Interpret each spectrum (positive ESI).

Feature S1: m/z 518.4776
strong (>30%): 81.0700 [C6H9+] 83.0856 [C6H11+] 89.0597 95.0854 [C7H11+] 97.1011 [C7H13+] 109.1011 [C8H13+] 111.1167 [C8H15+] 123.1166 [C9H15+]
medium (5-30%): 135.1167 [C10H15+] 377.3775
ID: C30H64NO5+; most likely C30H60O5 as [M+NH4]+. No structure assigned. Estimated probability 0.93. Eluted at 8.8 min.

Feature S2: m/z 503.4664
strong (>30%): 81.0700 [C6H9+] 83.0857 [C6H11+] 89.0597 95.0855 [C7H11+] 97.1012 [C7H13+] 107.0703 [C4H11O3+] 109.1011 [C8H13+] 111.1167 [C8H15+] 123.1167 [C9H15+]
medium (5-30%): 417.4104 [C29H53O+ (CH10O4 lost)]
ID: Formula C30H62O5 ([M+H]+), rings plus double bonds: 0. No structure assigned. Eluted at 8.9 min.

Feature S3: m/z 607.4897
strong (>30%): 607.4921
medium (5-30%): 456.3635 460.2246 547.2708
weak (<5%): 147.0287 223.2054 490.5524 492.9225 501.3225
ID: No confident match or formula. Eluted at 9.0 min.

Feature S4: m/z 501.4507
strong (>30%): 81.0700 [C6H9+] 83.0856 [C6H11+] 89.0597 95.0854 [C7H11+] 97.1011 [C7H13+] 109.1011 [C8H13+] 111.1167 [C8H15+] 123.1167 [C9H15+]
medium (5-30%): 135.1166 [C10H15+] 377.3772
ID: C30H61O5+; most likely C30H60O5 as [M+H]+. No structure assigned. Estimated probability 0.94. Eluted at 8.8 min.
Candidates for C30H60O5 [M+H]+, with the chance of each: 15,28,30-trihydroxytriacontanoic acid, O=C(O)CCCCCCCCCCCCCC(O)CCCCCCCCCCCCC(O)CCO (0.06); 2-[2,2,3,3-tetrakis(2-hydroxyethyl)cycloicosyl]ethanol, OCCC1CCCCCCCCCCCCCCCCCC(CCO)(CCO)C1(CCO)CCO (0.04); other (0.90)

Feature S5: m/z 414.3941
strong (>30%): 83.0857 [C6H11+] 97.1012 [C7H13+] 111.1168 [C8H15+]
medium (5-30%): 81.0700 [C6H9+] 85.1012 [C6H13+] 95.0858 [C7H11+] 125.1326 [C9H17+] 139.1484 [C10H19+] 378.1599
weak (<5%): 129.9211
ID: The ion is C25H52NO3+. Estimated probability 0.97. Eluted at 9.0 min.

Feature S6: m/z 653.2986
strong (>30%): 465.2289 503.2428 535.2695 579.2590 [C34H35N4O5+ (C3H6O2 lost)] 653.2963 [precursor]
medium (5-30%): 480.2509 551.2659 [C33H35N4O4+] 561.2468 594.2838 621.2693 [C36H37N4O6+ (CH4O lost)]
ID: C37H41N4O7+; most likely C37H40N4O7 as [M+H]+. No structure assigned. Likely class: Tetrapyrroles and derivatives. Estimated probability 0.95. Eluted at 9.0 min.
Candidates for C37H40N4O7 [M+H]+, with the chance of each: C=Cc1c(C)c2cc3nc(c4c5nc(cc6[nH]c(cc1[nH]2)c(C)c6CC)C(C)=C5C(=O)OC4(OC)C(=O)OC)C(CCC(=O)OC)C3C (0.27); C=Cc1c2[nH]c(c1C)C=C1N=C(C(=C(O)C(=O)OC)C3=NC(=CC4=NC(=C2)C(C)=C4CC)C(C)=C3C(=O)OC)C(CCC(=O)OC)C1C (0.24); CCC1=C(C=O)c2cc3[nH]c(cc4nc(c5c6[nH]c(cc1n2)c(C)c6C(=O)C5(OC)C(=O)OC)C(CCC(=O)OC)C4C)c(C)c3CC (in silico) (0.03); other (0.46)

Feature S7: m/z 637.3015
strong (>30%): 545.2538 [C34H33N4O3+ (C3H8O3 lost)] 605.2742 [C36H37N4O5+ (CH4O lost)] 637.3031 [precursor]
medium (5-30%): 460.4149 496.4703 503.2423 535.2703 [C33H35N4O3+] 536.5015 573.2493 [C35H33N4O4+ (C2H8O2 lost)] 580.4916
ID: C37H41N4O6+; most likely C37H40N4O6 as [M+H]+. No structure assigned. Estimated probability 0.97. Eluted at 8.7 min.
Candidates for C37H40N4O6 [M+H]+, with the chance of each: C=Cc1c(C)c2cc3nc(c(CC(=O)OC)c4nc(cc5[nH]c(cc1[nH]2)c(C)c5CC)C(C)=C4C(=O)OC)C(=CCC(=O)OC)C3C (0.26); C=Cc1c(C)c2cc3nc(c(CCC(=O)OC)c4nc(cc5[nH]c(cc1[nH]2)c(C)c5CC)C(C)=C4C(=O)OC)C(CCC(=O)O)=C3C (0.03); other (0.71)

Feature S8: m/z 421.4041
strong (>30%): 81.0700 [C6H9+] 83.0857 [C6H11+] 95.0855 [C7H11+] 97.1012 [C7H13+] 109.1012 [C8H13+] 123.1167 [C9H15+] 135.1168 [C10H15+]
medium (5-30%): 121.1011 149.1324 [C11H17+] 403.3940 [C28H51O+ (H2O lost)]
ID: The ion is C28H53O2+. Estimated probability 0.99. Eluted at 9.1 min.

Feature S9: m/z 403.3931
strong (>30%): 81.0700 [C6H9+] 95.0855 [C7H11+] 109.1012 [C8H13+] 385.3820 [C28H49+ (H2O lost)] 403.3932 [precursor]
medium (5-30%): 83.0856 [C6H11+] 97.1010 [C7H13+] 123.1167 [C9H15+] 135.1167 [C10H15+] 137.1325 [C10H17+]
ID: The ion is C28H51O+. Estimated probability 1.00. Eluted at 9.1 min.

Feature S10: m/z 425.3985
strong (>30%): 81.0700 [C6H9+] 83.0857 [C6H11+] 89.0596 95.0854 [C7H11+] 97.1010 [C7H13+] 109.1009 [C8H13+] 111.1165 [C8H15+]
medium (5-30%): 105.0546 [C4H9O3+] 123.1169 [C9H15+] 137.1322 [C10H17+]
ID: Best ion formula, uncertain: C27H53O3+. Estimated probability 0.66. Eluted at 8.8 min.

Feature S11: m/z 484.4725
strong (>30%): 81.0700 [C6H9+] 83.0856 [C6H11+] 95.0855 [C7H11+] 97.1012 [C7H13+] 109.1012 [C8H13+] 123.1167 [C9H15+] 135.1168 [C10H15+] 385.3824 [C28H49+ (C2H13NO3 lost)] 403.3930 [C28H51O+ (C2H11NO2 lost)] 421.4041 [C28H53O2+ (C2H9NO lost)]
ID: C30H62NO3+; most likely C30H58O3 as [M+NH4]+. No structure assigned. Likely class: Fatty Acyls. Estimated probability 0.98. Eluted at 9.1 min.

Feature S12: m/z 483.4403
strong (>30%): 81.0700 [C6H9+] 83.0856 [C6H11+] 89.0597 95.0854 [C7H11+] 97.1011 [C7H13+] 109.1011 [C8H13+] 111.1168 [C8H15+]
medium (5-30%): 85.1011 [C6H13+] 123.1167 [C9H15+] 137.1324 [C10H17+]
ID: C30H59O4+; most likely C30H58O4 as [M+H]+. No structure assigned. Estimated probability 0.86. Eluted at 8.7 min.

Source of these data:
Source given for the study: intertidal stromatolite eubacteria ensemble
Mass spectrometer: Q Exactive
Preparation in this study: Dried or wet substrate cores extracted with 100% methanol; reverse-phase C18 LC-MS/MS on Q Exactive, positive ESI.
Core depth: bottom
Setting: Lower of pool
Material: stromatolite substrate core
Method: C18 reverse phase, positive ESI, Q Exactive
Extract: methanol (100%)
Time: day 2
Data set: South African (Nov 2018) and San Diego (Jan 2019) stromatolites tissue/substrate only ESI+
